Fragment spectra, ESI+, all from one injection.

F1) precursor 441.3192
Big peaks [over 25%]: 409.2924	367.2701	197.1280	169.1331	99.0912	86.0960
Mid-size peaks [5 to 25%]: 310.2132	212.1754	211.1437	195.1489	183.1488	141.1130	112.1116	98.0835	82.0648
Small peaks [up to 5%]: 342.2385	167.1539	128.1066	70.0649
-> The ion is C21H41N6O4+. Class: Carboxylic acids and derivatives. Retention 310 s.
Peak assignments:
  82.0648 = C5H8N+
  86.0960 = C5H12N+
  99.0912 = C5H11N2+
  112.1116 = C7H14N+
  128.1066 = C7H14NO+
  141.1130 = C6H13N4+
  167.1539 = C10H19N2+
  169.1331 = C9H17N2O+
  183.1488 = C10H19N2O+
  195.1489 = C11H19N2O+
  197.1280 = C10H17N2O2+
  211.1437 = C11H19N2O2+
  212.1754 = C11H22N3O+
  310.2132 = C16H28N3O3+
  342.2385 = C17H32N3O4+ (C4H9N3 lost)
  367.2701 = C19H35N4O3+ (C2H6N2O lost)
  409.2924 = C20H37N6O3+ (CH4O lost)

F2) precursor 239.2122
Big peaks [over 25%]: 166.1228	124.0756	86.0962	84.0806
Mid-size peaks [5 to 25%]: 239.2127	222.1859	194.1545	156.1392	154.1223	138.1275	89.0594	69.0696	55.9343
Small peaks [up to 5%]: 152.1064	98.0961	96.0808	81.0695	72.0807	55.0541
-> The ion is C14H27N2O+. Retention 311 s.
Peak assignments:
  69.0696 = C5H9+
  72.0807 = C4H10N+
  84.0806 = C5H10N+
  86.0962 = C5H12N+
  96.0808 = C6H10N+
  124.0756 = C7H10NO+
  138.1275 = C9H16N+
  152.1064 = C9H14NO+ (C5H13N lost)
  154.1223 = C9H16NO+ (C5H11N lost)
  156.1392 = C9H18NO+ (C5H9N lost)
  166.1228 = C10H16NO+ (C4H11N lost)
  194.1545 = C12H20NO+ (C2H7N lost)
  222.1859 = C14H24NO+ (NH3 lost)
  239.2127 = precursor

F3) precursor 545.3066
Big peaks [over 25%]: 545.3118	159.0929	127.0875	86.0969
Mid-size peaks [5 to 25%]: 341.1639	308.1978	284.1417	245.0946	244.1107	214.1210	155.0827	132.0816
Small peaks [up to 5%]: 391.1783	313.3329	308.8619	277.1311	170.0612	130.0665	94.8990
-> No confident match or formula. Retention 314 s.

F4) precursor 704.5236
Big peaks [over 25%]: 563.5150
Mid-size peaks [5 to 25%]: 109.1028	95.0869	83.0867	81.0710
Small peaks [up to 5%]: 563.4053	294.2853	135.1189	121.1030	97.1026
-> The ion is C38H75NO8P+. Class: Glycerophospholipids. Retention 314 s.
Peak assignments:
  563.5150 = C33H72O4P+

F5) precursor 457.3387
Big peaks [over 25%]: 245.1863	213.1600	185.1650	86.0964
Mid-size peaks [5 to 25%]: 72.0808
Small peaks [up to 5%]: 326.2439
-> Likely formula C23H44N4O5 ([M+H]+, ion C23H45N4O5+). Retention 316 s.
Peak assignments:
  72.0808 = C4H10N+
  86.0964 = C5H12N+
  185.1650 = C10H21N2O+
  213.1600 = C11H21N2O2+
  245.1863 = C12H25N2O3+
  326.2439 = C17H32N3O3+

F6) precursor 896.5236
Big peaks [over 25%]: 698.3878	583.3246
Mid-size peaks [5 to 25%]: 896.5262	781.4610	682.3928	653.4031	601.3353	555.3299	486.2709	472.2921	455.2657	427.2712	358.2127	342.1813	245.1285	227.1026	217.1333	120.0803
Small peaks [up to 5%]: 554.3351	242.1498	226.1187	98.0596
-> No confident match or formula. Retention 317 s.

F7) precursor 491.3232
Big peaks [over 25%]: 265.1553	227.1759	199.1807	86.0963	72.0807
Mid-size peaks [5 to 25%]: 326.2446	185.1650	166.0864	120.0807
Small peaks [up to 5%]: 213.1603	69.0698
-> Likely formula C26H42N4O5 ([M+H]+, ion C26H43N4O5+). Class: Polypeptides. Retention 320 s.
Possible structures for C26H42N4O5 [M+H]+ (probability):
  0.13 CC(C)CC(N)C(=O)NC(CC(C)C)C(=O)NC(C(=O)NC(Cc1ccccc1)C(=O)O)C(C)C
  0.03 CCC(C)C(NC(=O)C(N)CC(C)C)C(=O)NC(C(=O)NC(Cc1ccccc1)C(=O)O)C(C)C (in silico)
  0.84 not listed
Peak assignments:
  69.0698 = C5H9+
  72.0807 = C4H10N+
  86.0963 = C5H12N+
  120.0807 = C8H10N+
  166.0864 = C9H12NO2+
  185.1650 = C10H21N2O+
  199.1807 = C11H23N2O+
  213.1603 = C11H21N2O2+
  227.1759 = C12H23N2O2+
  265.1553 = C14H21N2O3+
  326.2446 = C17H32N3O3+

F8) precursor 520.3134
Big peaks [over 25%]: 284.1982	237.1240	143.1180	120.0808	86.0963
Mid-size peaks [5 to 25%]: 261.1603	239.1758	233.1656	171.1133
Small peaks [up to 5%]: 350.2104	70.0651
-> Likely formula C26H41N5O6 ([M+H]+, ion C26H42N5O6+). Class: Polypeptides. Retention 321 s.
Peak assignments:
  86.0963 = C5H12N+
  120.0808 = C8H10N+
  143.1180 = C7H15N2O+
  171.1133 = C8H15N2O2+
  233.1656 = C14H21N2O+
  237.1240 = C12H17N2O3+
  239.1758 = C13H23N2O2+
  261.1603 = C15H21N2O2+
  350.2104 = C23H28NO2+

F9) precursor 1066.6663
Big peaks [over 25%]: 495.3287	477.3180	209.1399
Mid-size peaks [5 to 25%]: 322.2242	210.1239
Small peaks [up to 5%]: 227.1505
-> Unknown. Retention 321 s.

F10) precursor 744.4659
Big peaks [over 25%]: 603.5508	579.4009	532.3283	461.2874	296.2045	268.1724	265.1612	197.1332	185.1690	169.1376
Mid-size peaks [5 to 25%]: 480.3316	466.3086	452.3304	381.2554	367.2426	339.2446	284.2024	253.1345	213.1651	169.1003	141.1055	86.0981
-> No confident match or formula. Retention 332 s.

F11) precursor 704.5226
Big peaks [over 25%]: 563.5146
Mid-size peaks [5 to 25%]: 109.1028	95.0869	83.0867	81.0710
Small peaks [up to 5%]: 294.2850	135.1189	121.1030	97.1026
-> The ion is C38H75NO8P+. Class: Glycerophospholipids. Retention 332 s.
Peak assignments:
  563.5146 = C33H72O4P+

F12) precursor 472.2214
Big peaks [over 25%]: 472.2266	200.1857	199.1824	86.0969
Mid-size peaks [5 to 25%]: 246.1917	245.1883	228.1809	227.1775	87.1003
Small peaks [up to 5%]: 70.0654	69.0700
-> No confident match or formula. Retention 333 s.

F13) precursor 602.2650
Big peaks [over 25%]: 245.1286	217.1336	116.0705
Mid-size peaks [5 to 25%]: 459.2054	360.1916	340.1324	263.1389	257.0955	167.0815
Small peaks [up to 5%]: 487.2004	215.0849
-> Likely formula C29H39N5O7S ([M+H]+, ion C29H40N5O7S+). Retention 336 s.
Possible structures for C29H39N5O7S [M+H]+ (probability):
  0.22 CSCCC(NC(=O)C1CCC(=O)N1)C(=O)N1CCCC1C(=O)NC(Cc1ccccc1)C(=O)N1CCCC1C(=O)O (in silico)
  0.78 not listed
Peak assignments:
  116.0705 = C5H10NO2+
  167.0815 = C8H11N2O2+
  217.1336 = C13H17N2O+
  245.1286 = C14H17N2O2+
  263.1389 = C14H19N2O3+
  340.1324 = C15H22N3O4S+
  459.2054 = C23H31N4O4S+
  487.2004 = C24H31N4O5S+

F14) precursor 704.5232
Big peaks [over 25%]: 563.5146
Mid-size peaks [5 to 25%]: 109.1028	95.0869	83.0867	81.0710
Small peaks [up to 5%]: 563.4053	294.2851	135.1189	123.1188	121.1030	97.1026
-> The ion is C38H75NO8P+. Class: Glycerophospholipids. Retention 337 s.
Peak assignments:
  563.5146 = C33H72O4P+

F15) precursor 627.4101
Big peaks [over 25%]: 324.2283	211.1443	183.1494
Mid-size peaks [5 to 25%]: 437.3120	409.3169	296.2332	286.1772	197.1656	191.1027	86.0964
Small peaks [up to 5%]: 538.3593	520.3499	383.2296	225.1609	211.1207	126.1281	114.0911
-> Likely formula C30H54N6O8 ([M+H]+, ion C30H55N6O8+). Class: Polypeptides. Retention 338 s.
Peak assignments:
  86.0964 = C5H12N+
  183.1494 = C10H19N2O+
  191.1027 = C7H15N2O4+
  197.1656 = C11H21N2O+
  211.1443 = C11H19N2O2+
  296.2332 = C16H30N3O2+
  324.2283 = C17H30N3O3+
  538.3593 = C27H48N5O6+ (C3H7NO2 lost)

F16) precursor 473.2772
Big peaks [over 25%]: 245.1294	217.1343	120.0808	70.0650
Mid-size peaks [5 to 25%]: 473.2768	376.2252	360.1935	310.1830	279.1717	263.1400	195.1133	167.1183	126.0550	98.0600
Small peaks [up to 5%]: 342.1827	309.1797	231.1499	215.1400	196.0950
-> Likely formula C25H36N4O5 ([M+H]+, ion C25H37N4O5+). Class: Polypeptides. Retention 339 s.
Possible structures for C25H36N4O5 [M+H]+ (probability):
  0.16 CC(C)CC(NC(=O)C(Cc1ccccc1)NC(=O)C1CCCN1C(=O)C1CCCN1)C(=O)O (in silico)
  0.07 CCC(C)C(NC(=O)C(Cc1ccccc1)NC(=O)C1CCCN1C(=O)C1CCCN1)C(=O)O (in silico)
  0.77 not listed
Peak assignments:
  70.0650 = C4H8N+
  98.0600 = C5H8NO+
  120.0808 = C8H10N+
  126.0550 = C6H8NO2+
  167.1183 = C9H15N2O+
  195.1133 = C10H15N2O2+
  215.1400 = C10H19N2O3+
  217.1343 = C13H17N2O+
  245.1294 = C14H17N2O2+
  263.1400 = C14H19N2O3+
  309.1797 = C16H25N2O4+
  473.2768 = precursor

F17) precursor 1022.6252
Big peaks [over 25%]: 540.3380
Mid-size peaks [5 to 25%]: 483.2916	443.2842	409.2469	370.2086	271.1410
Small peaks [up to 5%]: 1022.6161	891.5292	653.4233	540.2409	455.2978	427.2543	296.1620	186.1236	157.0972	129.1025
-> No annotation. Retention 345 s.

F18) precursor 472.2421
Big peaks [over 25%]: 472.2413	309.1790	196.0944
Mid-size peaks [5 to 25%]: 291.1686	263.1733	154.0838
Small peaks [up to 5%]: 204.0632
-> Likely formula C23H35N3O6 ([M+Na]+, ion C23H35N3NaO6+). Retention 348 s.
Peak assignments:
  154.0838 = C6H13NNaO2+
  196.0944 = C8H15NNaO3+
  263.1733 = C13H24N2NaO2+
  291.1686 = C14H24N2NaO3+
  309.1790 = C14H26N2NaO4+
  472.2413 = precursor

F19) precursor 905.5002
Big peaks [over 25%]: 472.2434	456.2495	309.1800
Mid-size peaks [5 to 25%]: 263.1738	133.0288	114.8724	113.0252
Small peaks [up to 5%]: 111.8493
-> No annotation. Retention 349 s.

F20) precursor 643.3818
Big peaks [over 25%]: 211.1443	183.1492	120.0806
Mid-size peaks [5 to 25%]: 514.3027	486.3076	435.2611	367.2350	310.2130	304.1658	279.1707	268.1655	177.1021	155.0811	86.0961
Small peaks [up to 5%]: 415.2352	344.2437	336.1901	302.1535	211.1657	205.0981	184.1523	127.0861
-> Likely formula C33H50N6O7 ([M+H]+, ion C33H51N6O7+). Class: Polypeptides. Retention 350 s.
Peak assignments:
  86.0961 = C5H12N+
  120.0806 = C8H10N+
  127.0861 = C6H11N2O+
  155.0811 = C7H11N2O2+
  177.1021 = C10H13N2O+
  183.1492 = C10H19N2O+
  205.0981 = C11H13N2O2+
  211.1443 = C11H19N2O2+
  211.1657 = C9H19N6+
  268.1655 = C13H22N3O3+
  279.1707 = C15H23N2O3+
  302.1535 = C21H20NO+
  304.1658 = C16H22N3O3+
  310.2130 = C16H28N3O3+
  367.2350 = C18H31N4O4+
  435.2611 = C22H35N4O5+
  486.3076 = C26H40N5O4+
  514.3027 = C27H40N5O5+

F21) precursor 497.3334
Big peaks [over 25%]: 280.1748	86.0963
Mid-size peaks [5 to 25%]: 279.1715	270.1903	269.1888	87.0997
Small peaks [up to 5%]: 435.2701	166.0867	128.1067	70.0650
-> No confident match or formula. Retention 351 s.

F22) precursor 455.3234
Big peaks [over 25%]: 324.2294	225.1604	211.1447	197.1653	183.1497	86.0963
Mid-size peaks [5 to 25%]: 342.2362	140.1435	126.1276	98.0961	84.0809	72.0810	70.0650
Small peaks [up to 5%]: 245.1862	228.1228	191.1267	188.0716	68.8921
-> Likely formula C23H42N4O5 ([M+H]+, ion C23H43N4O5+). Retention 353 s.
Peak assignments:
  70.0650 = C4H8N+
  72.0810 = C4H10N+
  84.0809 = C5H10N+
  86.0963 = C5H12N+
  98.0961 = C6H12N+
  126.1276 = C8H16N+
  140.1435 = C9H18N+
  183.1497 = C10H19N2O+
  197.1653 = C11H21N2O+
  211.1447 = C11H19N2O2+
  225.1604 = C12H21N2O2+
  245.1862 = C12H25N2O3+

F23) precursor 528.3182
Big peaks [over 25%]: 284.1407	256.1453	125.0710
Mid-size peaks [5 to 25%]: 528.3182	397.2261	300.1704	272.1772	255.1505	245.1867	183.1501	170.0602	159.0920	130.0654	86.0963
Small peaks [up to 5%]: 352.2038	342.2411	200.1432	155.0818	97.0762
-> Likely formula C28H41N5O5 ([M+H]+, ion C28H42N5O5+). Class: Polypeptides. Retention 355 s.
Peak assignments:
  86.0963 = C5H12N+
  97.0762 = C5H9N2+
  125.0710 = C6H9N2O+
  130.0654 = C9H8N+
  159.0920 = C10H11N2+
  170.0602 = C11H8NO+
  183.1501 = C10H19N2O+
  245.1867 = C12H25N2O3+
  256.1453 = C15H18N3O+
  272.1772 = C18H24O2+•
  284.1407 = C18H20O3+•
  300.1704 = C17H22N3O2+
  528.3182 = precursor

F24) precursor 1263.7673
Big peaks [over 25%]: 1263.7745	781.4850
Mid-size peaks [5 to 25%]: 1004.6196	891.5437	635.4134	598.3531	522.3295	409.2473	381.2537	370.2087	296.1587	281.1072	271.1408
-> Unknown. Retention 358 s.

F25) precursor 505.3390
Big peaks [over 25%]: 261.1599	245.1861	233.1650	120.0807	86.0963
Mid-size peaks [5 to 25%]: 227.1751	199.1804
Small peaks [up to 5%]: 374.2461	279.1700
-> Likely formula C27H44N4O5 ([M+H]+, ion C27H45N4O5+). Class: Polypeptides. Retention 358 s.
Peak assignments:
  86.0963 = C5H12N+
  120.0807 = C8H10N+
  199.1804 = C11H23N2O+
  227.1751 = C12H23N2O2+
  233.1650 = C14H21N2O+
  245.1861 = C12H25N2O3+
  261.1599 = C15H21N2O2+

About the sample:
Species: Burkholderia
Instrument: Orbitrap ID-X
Method: Orbitrap ID-X LC-MS/MS
Extract: butanol
Medium: M20
Data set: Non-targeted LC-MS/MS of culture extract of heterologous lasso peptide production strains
